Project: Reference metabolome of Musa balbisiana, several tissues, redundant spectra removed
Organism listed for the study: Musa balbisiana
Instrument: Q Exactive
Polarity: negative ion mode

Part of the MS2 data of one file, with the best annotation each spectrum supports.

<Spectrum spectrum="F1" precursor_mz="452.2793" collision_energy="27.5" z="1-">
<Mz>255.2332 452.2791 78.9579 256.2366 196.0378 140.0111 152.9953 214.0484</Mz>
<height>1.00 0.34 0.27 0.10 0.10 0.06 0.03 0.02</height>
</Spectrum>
Level 3: LPE 16:0 | C21H44NO7P | [M-H]-. The spectrum gives chain length, not branching or attachment site.
Peak formulas, by exact mass: m/z 196.0378 C5H11NO5P- | m/z 255.2332 C16H31O2- loss of C5H12NO5P | m/z 452.2791 precursor

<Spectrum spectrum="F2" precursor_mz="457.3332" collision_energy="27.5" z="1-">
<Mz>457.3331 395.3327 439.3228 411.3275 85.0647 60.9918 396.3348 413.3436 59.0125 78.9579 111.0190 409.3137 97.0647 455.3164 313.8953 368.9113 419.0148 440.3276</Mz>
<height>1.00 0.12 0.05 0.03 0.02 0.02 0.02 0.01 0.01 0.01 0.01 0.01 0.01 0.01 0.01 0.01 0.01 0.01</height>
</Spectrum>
The ion is C29H45O4-.
Peak formulas, by exact mass: m/z 395.3327 C28H43O- loss of CH2O3 | m/z 409.3137 C28H41O2- loss of CH4O2 | m/z 411.3275 C28H43O2- loss of CH2O2 | m/z 413.3436 C28H45O2- loss of CO2 | m/z 439.3228 C29H43O3- loss of H2O | m/z 457.3331 precursor

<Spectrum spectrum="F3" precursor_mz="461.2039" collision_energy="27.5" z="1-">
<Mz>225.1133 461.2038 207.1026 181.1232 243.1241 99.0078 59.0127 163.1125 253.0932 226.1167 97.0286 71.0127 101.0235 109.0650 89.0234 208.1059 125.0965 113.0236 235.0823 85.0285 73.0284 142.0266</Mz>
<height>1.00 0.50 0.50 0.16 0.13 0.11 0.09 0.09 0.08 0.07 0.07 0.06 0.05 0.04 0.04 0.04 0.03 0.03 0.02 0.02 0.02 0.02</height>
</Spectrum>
Ion C21H33O11-, likely [M-H]- of C21H34O11; structure open.
Peak formulas, by exact mass: m/z 163.1125 C11H15O- | m/z 181.1232 C11H17O2- | m/z 207.1026 C12H15O3- | m/z 225.1133 C12H17O4- | m/z 243.1241 C12H19O5- | m/z 253.0932 C9H17O8- | m/z 461.2038 precursor

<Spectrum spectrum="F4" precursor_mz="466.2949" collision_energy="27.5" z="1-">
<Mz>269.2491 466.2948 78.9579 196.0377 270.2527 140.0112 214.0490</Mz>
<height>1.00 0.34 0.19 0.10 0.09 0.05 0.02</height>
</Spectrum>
Level 3: LPE 17:0 | C22H46NO7P | [M-H]-.
Peak formulas, by exact mass: m/z 140.0112 C2H7NO4P- | m/z 196.0377 C5H11NO5P- | m/z 269.2491 C17H33O2- loss of C5H12NO5P | m/z 466.2948 precursor

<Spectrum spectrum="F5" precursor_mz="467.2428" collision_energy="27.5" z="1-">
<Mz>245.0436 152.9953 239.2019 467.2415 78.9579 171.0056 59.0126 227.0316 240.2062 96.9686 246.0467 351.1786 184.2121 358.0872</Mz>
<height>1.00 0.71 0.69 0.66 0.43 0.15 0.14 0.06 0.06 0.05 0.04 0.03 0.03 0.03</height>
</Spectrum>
[M-H]- of LPG 15:1, C21H41O9P (rule-based lipid annotation).
Peak formulas, by exact mass: m/z 152.9953 C3H6O5P- | m/z 239.2019 C15H27O2- | m/z 245.0436 C6H14O8P- | m/z 467.2415 precursor
